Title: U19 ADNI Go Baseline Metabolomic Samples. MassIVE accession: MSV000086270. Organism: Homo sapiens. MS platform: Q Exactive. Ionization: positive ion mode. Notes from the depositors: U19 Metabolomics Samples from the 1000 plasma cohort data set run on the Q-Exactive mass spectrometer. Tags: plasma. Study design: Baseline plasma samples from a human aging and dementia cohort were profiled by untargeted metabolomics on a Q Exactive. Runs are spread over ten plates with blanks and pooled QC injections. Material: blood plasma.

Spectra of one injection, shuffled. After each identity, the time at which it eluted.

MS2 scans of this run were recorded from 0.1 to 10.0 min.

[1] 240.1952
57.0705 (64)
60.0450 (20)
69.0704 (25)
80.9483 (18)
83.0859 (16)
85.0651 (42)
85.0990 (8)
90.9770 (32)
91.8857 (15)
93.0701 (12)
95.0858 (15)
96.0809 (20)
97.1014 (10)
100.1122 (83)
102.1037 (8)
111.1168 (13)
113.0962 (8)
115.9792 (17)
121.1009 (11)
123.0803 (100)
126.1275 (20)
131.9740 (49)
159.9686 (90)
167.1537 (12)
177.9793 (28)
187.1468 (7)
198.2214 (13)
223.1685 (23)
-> Composition C14H26NO2+; not identified further. tR 4.9 min.
Peak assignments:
- m/z 57.0705 C4H9+
- m/z 69.0704 C5H9+
- m/z 83.0859 C6H11+
- m/z 85.0651 C5H9O+
- m/z 93.0701 C7H9+
- m/z 95.0858 C7H11+
- m/z 97.1014 C7H13+
- m/z 111.1168 C8H15+
- m/z 113.0962 C7H13O+
- m/z 121.1009 C9H13+
- m/z 123.0803 C8H11O+
- m/z 223.1685 C14H23O2+

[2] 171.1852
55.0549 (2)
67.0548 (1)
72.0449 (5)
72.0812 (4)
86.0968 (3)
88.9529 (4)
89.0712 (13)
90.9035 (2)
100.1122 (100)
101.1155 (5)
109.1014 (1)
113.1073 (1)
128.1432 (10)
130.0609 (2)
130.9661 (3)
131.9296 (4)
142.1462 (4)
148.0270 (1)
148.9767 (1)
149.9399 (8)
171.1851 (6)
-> Ion C10H23N2+, likely [M+H]+ of C10H22N2; structure open. tR 5.4 min.
Peak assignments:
- m/z 100.1122 C6H14N+
- m/z 128.1432 C8H18N+
- m/z 171.1851 C10H23N2+ (precursor)

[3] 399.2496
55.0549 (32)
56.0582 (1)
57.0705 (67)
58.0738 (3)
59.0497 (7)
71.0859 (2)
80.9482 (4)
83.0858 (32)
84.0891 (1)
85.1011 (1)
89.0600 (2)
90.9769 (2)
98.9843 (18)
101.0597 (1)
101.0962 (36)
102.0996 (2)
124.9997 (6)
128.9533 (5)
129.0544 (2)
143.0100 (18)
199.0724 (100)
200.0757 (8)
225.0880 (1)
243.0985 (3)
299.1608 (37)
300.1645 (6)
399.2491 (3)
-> [M+H]+ of C18H39O7P: Tri(butoxyethyl)phosphate, CCCCOCCOP(=O)(OCCOCCCC)OCCOCCCC. Class: Organic phosphoric acids and derivatives. tR 5.5 min.
Possible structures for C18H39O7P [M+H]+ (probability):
- Tri(butoxyethyl)phosphate, CCCCOCCOP(=O)(OCCOCCCC)OCCOCCCC: 0.97
- other: 0.03
Peak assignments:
- m/z 55.0549 C4H7+
- m/z 57.0705 C4H9+
- m/z 59.0497 C3H7O+
- m/z 83.0858 C6H11+
- m/z 98.9843 H4O4P+
- m/z 101.0962 C6H13O+
- m/z 124.9997 C2H6O4P+
- m/z 143.0100 C2H8O5P+
- m/z 199.0724 C6H16O5P+
- m/z 299.1608 C12H28O6P+
- m/z 399.2491 C18H40O7P+ (precursor)

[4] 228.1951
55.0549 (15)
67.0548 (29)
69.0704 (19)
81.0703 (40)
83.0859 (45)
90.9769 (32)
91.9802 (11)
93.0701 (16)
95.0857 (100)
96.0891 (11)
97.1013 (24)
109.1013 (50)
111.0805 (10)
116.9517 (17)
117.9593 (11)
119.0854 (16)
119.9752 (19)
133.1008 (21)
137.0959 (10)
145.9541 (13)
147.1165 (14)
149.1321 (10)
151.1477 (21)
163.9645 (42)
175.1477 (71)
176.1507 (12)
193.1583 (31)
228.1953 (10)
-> Composition C13H26NO2+; not identified further. tR 4.8 min.
Peak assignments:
- m/z 55.0549 C4H7+
- m/z 67.0548 C5H7+
- m/z 69.0704 C5H9+
- m/z 81.0703 C6H9+
- m/z 83.0859 C6H11+
- m/z 93.0701 C7H9+
- m/z 95.0857 C7H11+
- m/z 97.1013 C7H13+
- m/z 109.1013 C8H13+
- m/z 111.0805 C7H11O+
- m/z 119.0854 C9H11+
- m/z 133.1008 C10H13+
- m/z 147.1165 C11H15+
- m/z 149.1321 C11H17+
- m/z 151.1477 C11H19+
- m/z 175.1477 C13H19+
- m/z 193.1583 C13H21O+
- m/z 228.1953 C13H26NO2+ (precursor)

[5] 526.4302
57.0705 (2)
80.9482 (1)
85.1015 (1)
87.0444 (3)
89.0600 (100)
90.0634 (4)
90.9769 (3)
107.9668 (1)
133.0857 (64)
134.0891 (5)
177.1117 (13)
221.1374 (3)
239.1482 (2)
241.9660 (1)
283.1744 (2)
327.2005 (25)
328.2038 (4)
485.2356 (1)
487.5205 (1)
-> Ion C27H60NO8+, likely [M+NH4]+ of C27H56O8; structure open. Class: Organooxygen compounds. tR 6.2 min.
Possible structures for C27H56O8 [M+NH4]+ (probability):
- CCCCCCCCCCCCCOCCOCCOCCOCCOCCOCCOCCO: 0.19
- CCCCCCCCCCCC(C)OCCOCCOCCOCCOCCOCCOCCO (in silico): 0.10
- other: 0.71
Peak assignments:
- m/z 327.2005 C14H31O8+

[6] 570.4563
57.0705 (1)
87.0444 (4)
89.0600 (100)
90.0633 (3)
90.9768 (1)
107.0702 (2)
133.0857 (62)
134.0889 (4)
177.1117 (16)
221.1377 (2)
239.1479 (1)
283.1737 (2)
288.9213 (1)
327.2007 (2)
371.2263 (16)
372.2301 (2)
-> Ion C29H64NO9+, likely [M+NH4]+ of C29H60O9; structure open. Class: Organooxygen compounds. tR 6.1 min.
Possible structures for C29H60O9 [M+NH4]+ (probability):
- CCCCCCCCCCCC(C)OCCOCCOCCOCCOCCOCCOCCOCCO: 0.26
- CCCCCCCCCCCCCOCCOCCOCCOCCOCCOCCOCCOCCO: 0.14
- CCCCCCCCCCC(CC)OCCOCCOCCOCCOCCOCCOCCOCCO (in silico): 0.04
- CCCCCCC(CCCCCC)OCCOCCOCCOCCOCCOCCOCCOCCO (in silico): 0.03
- other: 0.53
Peak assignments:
- m/z 87.0444 C4H7O2+
- m/z 89.0600 C4H9O2+
- m/z 133.0857 C6H13O3+
- m/z 177.1117 C8H17O4+
- m/z 371.2263 C16H35O9+

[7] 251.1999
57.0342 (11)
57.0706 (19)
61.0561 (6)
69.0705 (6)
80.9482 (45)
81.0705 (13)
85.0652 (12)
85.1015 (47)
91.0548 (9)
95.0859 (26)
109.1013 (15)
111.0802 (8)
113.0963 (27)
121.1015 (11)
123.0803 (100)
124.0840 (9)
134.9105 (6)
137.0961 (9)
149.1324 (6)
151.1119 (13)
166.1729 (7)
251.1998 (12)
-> Composition C16H27O2+; not identified further. tR 5.6 min.
Peak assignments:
- m/z 57.0342 C3H5O+
- m/z 57.0706 C4H9+
- m/z 69.0705 C5H9+
- m/z 81.0705 C6H9+
- m/z 85.0652 C5H9O+
- m/z 85.1015 C6H13+
- m/z 91.0548 C7H7+
- m/z 95.0859 C7H11+
- m/z 109.1013 C8H13+
- m/z 111.0802 C7H11O+
- m/z 113.0963 C7H13O+
- m/z 121.1015 C9H13+
- m/z 123.0803 C8H11O+
- m/z 137.0961 C9H13O+
- m/z 149.1324 C11H17+
- m/z 151.1119 C10H15O+
- m/z 251.1998 C16H27O2+ (precursor)

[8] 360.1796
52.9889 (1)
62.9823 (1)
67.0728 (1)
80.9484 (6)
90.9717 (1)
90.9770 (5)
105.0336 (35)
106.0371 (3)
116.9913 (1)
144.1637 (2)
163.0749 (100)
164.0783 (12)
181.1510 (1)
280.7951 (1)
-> Composition C20H26NO5+; not identified further. Another ion of the same compound would help confirm this. tR 5.6 min.
Peak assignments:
- m/z 105.0336 C7H5O+
- m/z 163.0749 C10H11O2+

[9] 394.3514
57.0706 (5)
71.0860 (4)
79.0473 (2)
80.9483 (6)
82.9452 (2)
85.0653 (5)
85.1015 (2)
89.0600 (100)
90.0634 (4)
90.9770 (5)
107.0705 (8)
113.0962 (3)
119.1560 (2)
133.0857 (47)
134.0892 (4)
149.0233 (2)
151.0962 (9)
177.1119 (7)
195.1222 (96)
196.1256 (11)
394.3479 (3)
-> Ion C21H48NO5+, likely [M+NH4]+ of C21H44O5; structure open. Class: Organooxygen compounds. tR 6.2 min.
Possible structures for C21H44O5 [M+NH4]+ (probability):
- 2-[2-[2-(2-tridecoxyethoxy)ethoxy]ethoxy]ethanol, CCCCCCCCCCCCCOCCOCCOCCOCCO: 0.13
- 2-[2-[2-(2-tridecan-7-yloxyethoxy)ethoxy]ethoxy]ethanol, CCCCCCC(CCCCCC)OCCOCCOCCOCCO: 0.06
- CCCCCCCCCCCC(C)OCCOCCOCCOCCO (in silico): 0.04
- other: 0.77
Peak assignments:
- m/z 57.0706 C4H9+
- m/z 85.0653 C5H9O+
- m/z 107.0705 C4H11O3+
- m/z 151.0962 C6H15O4+
- m/z 195.1222 C8H19O5+
- m/z 394.3479 C21H48NO5+ (precursor)

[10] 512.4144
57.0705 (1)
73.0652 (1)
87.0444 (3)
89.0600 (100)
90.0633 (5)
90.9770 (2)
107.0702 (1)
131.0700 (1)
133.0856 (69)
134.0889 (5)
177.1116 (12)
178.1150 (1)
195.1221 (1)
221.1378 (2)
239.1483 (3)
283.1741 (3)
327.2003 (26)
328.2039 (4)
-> Ion C26H58NO8+, likely [M+NH4]+ of C26H54O8; structure open. Class: Organooxygen compounds. tR 5.9 min.
Possible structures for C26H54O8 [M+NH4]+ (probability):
- Dodecylheptaglycol, CCCCCCCCCCCCOCCOCCOCCOCCOCCOCCOCCO: 0.30
- CCCCCCCCCCC(C)OCCOCCOCCOCCOCCOCCOCCO (in silico): 0.05
- other: 0.65
Peak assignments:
- m/z 89.0600 C4H9O2+
- m/z 133.0856 C6H13O3+
- m/z 177.1116 C8H17O4+
- m/z 327.2003 C14H31O8+

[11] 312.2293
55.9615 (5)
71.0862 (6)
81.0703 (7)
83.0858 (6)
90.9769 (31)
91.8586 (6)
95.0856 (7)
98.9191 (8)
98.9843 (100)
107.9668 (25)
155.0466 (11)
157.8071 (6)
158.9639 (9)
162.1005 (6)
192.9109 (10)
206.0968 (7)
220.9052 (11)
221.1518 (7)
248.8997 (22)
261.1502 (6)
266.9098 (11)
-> Composition C16H35KNO2+; not identified further. Another ion of the same compound would help confirm this. tR 5.3 min.
Peak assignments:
- m/z 71.0862 C5H11+
- m/z 81.0703 C6H9+
- m/z 83.0858 C6H11+
- m/z 95.0856 C7H11+
- m/z 98.9843 C2H4KO2+
- m/z 155.0466 C6H12KO2+

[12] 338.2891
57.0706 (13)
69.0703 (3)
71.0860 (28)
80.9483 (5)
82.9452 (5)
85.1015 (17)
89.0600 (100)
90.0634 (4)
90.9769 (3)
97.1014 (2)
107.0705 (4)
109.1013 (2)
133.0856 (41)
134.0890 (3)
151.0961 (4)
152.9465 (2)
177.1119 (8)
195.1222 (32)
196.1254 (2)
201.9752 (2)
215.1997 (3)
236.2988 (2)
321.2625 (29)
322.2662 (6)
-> Ion C17H40NO5+, likely [M+NH4]+ of C17H36O5; structure open. Class: Organooxygen compounds. tR 5.0 min.
Possible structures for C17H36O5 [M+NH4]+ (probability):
- 2-[2-[2-(2-nonoxyethoxy)ethoxy]ethoxy]ethanol, CCCCCCCCCOCCOCCOCCOCCO: 0.29
- 2-[2-[2-[2-(7-methyloctoxy)ethoxy]ethoxy]ethoxy]ethanol, CC(C)CCCCCCOCCOCCOCCOCCO: 0.18
- 2-[2-[2-[2-(6-methyloctoxy)ethoxy]ethoxy]ethoxy]ethanol, CCC(C)CCCCCOCCOCCOCCOCCO: 0.09
- other: 0.44
Peak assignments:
- m/z 57.0706 C4H9+
- m/z 71.0860 C5H11+
- m/z 85.1015 C6H13+
- m/z 107.0705 C4H11O3+
- m/z 195.1222 C8H19O5+
- m/z 321.2625 C17H37O5+

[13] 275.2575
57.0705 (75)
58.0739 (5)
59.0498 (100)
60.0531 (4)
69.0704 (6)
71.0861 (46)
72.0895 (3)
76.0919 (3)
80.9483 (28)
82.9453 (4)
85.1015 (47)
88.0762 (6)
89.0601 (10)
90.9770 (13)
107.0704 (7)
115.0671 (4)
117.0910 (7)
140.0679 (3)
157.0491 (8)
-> Ion C16H35O3+, likely [M+H]+ of C16H34O3; structure open. Class: Organooxygen compounds. tR 6.1 min.
Possible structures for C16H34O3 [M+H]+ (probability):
- 1-(1-decoxypropan-2-yloxy)propan-2-ol, CCCCCCCCCCOCC(C)OCC(C)O: 0.36
- 2-(2-dodecoxyethoxy)ethanol, CCCCCCCCCCCCOCCOCCO: 0.08
- 2-(2-decoxypropoxy)propan-1-ol, CCCCCCCCCCOC(C)COC(C)CO: 0.04
- other: 0.52
Peak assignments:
- m/z 57.0705 C4H9+
- m/z 59.0498 C3H7O+
- m/z 69.0704 C5H9+
- m/z 71.0861 C5H11+
- m/z 85.1015 C6H13+
- m/z 107.0704 C4H11O3+
- m/z 117.0910 C6H13O2+

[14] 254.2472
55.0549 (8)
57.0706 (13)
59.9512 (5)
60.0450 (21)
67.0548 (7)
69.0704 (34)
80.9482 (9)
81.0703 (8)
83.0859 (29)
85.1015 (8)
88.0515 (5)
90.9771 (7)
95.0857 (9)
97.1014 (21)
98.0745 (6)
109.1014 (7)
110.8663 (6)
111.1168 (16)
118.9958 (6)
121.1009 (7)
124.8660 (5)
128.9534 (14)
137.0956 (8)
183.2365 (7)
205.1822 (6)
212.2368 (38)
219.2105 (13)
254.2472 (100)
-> Composition C16H32NO+; not identified further. tR 6.0 min.
Possible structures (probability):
- N-[(Z)-tetradec-9-enyl]acetamide, CCCCC=CCCCCCCCCNC(C)=O as [M+H]+: 0.12
- N-(3-hydroxytetradecan-2-yl)acetamide, CCCCCCCCCCCC(O)C(C)NC(C)=O as [M+H-H2O]+: 0.07
- other: 0.81
Peak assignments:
- m/z 55.0549 C4H7+
- m/z 57.0706 C4H9+
- m/z 60.0450 C2H6NO+
- m/z 67.0548 C5H7+
- m/z 69.0704 C5H9+
- m/z 81.0703 C6H9+
- m/z 83.0859 C6H11+
- m/z 85.1015 C6H13+
- m/z 95.0857 C7H11+
- m/z 97.1014 C7H13+
- m/z 109.1014 C8H13+
- m/z 111.1168 C8H15+
- m/z 121.1009 C9H13+
- m/z 137.0956 C9H13O+
- m/z 212.2368 C14H30N+
- m/z 219.2105 C16H27+
- m/z 254.2472 C16H32NO+ (precursor)

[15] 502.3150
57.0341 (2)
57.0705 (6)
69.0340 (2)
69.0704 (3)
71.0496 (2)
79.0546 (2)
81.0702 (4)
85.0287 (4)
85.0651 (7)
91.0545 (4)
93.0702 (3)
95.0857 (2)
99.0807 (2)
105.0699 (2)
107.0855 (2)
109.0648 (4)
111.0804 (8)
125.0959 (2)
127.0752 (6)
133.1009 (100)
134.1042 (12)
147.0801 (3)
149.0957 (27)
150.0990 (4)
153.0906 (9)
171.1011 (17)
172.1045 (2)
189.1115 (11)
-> C29H40O6, [M+NH4]+: CCCc1ccc(C2OC(C(O)CO)C3OC(c4ccc(CCC)cc4)OC(CCC)C3O2)cc1 or an isomer (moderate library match). tR 6.2 min.
Peak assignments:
- m/z 79.0546 C6H7+
- m/z 85.0651 C5H9O+
- m/z 91.0545 C7H7+
- m/z 105.0699 C8H9+
- m/z 109.0648 C7H9O+
- m/z 133.1009 C10H13+
- m/z 147.0801 C10H11O+
- m/z 149.0957 C10H13O+
- m/z 153.0906 C9H13O2+
- m/z 171.1011 C9H15O3+
- m/z 189.1115 C9H17O4+

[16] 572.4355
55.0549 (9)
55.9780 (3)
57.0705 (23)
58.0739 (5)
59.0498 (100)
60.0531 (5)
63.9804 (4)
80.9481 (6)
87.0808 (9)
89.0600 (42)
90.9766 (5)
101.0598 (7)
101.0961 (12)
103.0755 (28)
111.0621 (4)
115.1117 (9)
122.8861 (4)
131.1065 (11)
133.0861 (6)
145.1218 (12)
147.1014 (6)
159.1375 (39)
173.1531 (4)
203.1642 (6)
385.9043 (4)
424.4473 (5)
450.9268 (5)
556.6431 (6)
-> Ion C28H62NO10+, likely [M+NH4]+ of C28H58O10; structure open. Class: Organooxygen compounds. tR 4.9 min.
Peak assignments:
- m/z 55.0549 C4H7+
- m/z 57.0705 C4H9+
- m/z 59.0498 C3H7O+
- m/z 87.0808 C5H11O+
- m/z 89.0600 C4H9O2+
- m/z 101.0598 C5H9O2+
- m/z 101.0961 C6H13O+
- m/z 103.0755 C5H11O2+
- m/z 115.1117 C7H15O+
- m/z 131.1065 C7H15O2+
- m/z 133.0861 C6H13O3+
- m/z 145.1218 C8H17O2+
- m/z 147.1014 C7H15O3+
- m/z 159.1375 C9H19O2+
- m/z 173.1531 C10H21O2+
- m/z 203.1642 C11H23O3+

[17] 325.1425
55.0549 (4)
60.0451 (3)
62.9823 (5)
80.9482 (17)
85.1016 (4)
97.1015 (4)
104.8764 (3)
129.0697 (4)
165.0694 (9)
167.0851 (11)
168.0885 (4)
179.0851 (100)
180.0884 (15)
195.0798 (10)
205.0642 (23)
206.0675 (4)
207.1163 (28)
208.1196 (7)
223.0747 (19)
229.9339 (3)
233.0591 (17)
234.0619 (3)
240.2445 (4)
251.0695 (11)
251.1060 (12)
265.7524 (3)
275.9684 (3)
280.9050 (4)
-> Ion C20H21O4+, likely [M+H]+ of C20H20O4; structure open. tR 5.4 min.
Possible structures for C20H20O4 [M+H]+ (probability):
- ethyl 9-(2-ethoxy-2-oxoethyl)fluorene-9-carboxylate, CCOC(=O)CC1(C(=O)OCC)c2ccccc2-c2ccccc21: 0.30
- CCOC(=O)C1(C(=O)OCC)Cc2ccccc2-c2ccccc21 (in silico): 0.08
- diethyl 2-(9H-fluoren-9-yl)propanedioate, CCOC(=O)C(C(=O)OCC)C1c2ccccc2-c2ccccc21: 0.07
- other: 0.55
Peak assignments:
- m/z 129.0697 C10H9+
- m/z 165.0694 C13H9+
- m/z 167.0851 C13H11+
- m/z 179.0851 C14H11+
- m/z 195.0798 C14H11O+
- m/z 205.0642 C15H9O+
- m/z 207.1163 C16H15+
- m/z 223.0747 C15H11O2+
- m/z 251.0695 C16H11O3+
- m/z 251.1060 C17H15O2+

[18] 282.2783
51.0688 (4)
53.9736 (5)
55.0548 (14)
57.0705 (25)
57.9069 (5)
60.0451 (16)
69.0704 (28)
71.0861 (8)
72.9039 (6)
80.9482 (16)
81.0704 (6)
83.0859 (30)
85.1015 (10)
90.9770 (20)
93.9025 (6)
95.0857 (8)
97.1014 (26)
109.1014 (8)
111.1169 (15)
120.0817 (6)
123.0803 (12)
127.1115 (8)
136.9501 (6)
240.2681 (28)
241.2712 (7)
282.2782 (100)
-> Composition C18H36NO+; not identified further. tR 5.9 min.
Peak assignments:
- m/z 55.0548 C4H7+
- m/z 57.0705 C4H9+
- m/z 60.0451 C2H6NO+
- m/z 69.0704 C5H9+
- m/z 71.0861 C5H11+
- m/z 81.0704 C6H9+
- m/z 83.0859 C6H11+
- m/z 85.1015 C6H13+
- m/z 95.0857 C7H11+
- m/z 97.1014 C7H13+
- m/z 109.1014 C8H13+
- m/z 111.1169 C8H15+
- m/z 123.0803 C8H11O+
- m/z 127.1115 C8H15O+
- m/z 240.2681 C16H34N+
- m/z 282.2782 C18H36NO+ (precursor)

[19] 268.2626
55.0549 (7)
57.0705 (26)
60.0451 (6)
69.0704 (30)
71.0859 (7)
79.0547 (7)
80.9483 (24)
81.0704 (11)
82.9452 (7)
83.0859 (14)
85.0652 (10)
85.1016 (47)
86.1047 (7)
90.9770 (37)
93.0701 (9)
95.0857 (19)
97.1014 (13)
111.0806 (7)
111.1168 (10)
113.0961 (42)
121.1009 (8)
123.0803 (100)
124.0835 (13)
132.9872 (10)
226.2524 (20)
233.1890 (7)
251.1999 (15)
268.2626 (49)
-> Composition C17H34NO+; not identified further. tR 5.6 min.
Possible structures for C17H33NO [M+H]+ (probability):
- N-[(E)-pentadec-2-enyl]acetamide, CCCCCCCCCCCCC=CCNC(C)=O: 0.15
- amylamine-C12:1, C=CCCCCCCCCCC(=O)NCCCCC: 0.03
- other: 0.82
Peak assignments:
- m/z 55.0549 C4H7+
- m/z 57.0705 C4H9+
- m/z 60.0451 C2H6NO+
- m/z 69.0704 C5H9+
- m/z 71.0859 C5H11+
- m/z 79.0547 C6H7+
- m/z 81.0704 C6H9+
- m/z 83.0859 C6H11+
- m/z 85.0652 C5H9O+
- m/z 85.1016 C6H13+
- m/z 93.0701 C7H9+
- m/z 95.0857 C7H11+
- m/z 97.1014 C7H13+
- m/z 111.0806 C7H11O+
- m/z 111.1168 C8H15+
- m/z 113.0961 C7H13O+
- m/z 121.1009 C9H13+
- m/z 123.0803 C8H11O+
- m/z 226.2524 C15H32N+
- m/z 268.2626 C17H34NO+ (precursor)

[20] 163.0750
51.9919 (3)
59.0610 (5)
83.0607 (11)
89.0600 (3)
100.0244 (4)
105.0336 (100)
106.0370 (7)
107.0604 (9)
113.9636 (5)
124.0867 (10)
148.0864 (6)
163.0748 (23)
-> Composition C10H11O2+; not identified further. Possibly formed in the source. tR 5.5 min.
Peak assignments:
- m/z 105.0336 C7H5O+
- m/z 163.0748 C10H11O2+ (precursor)
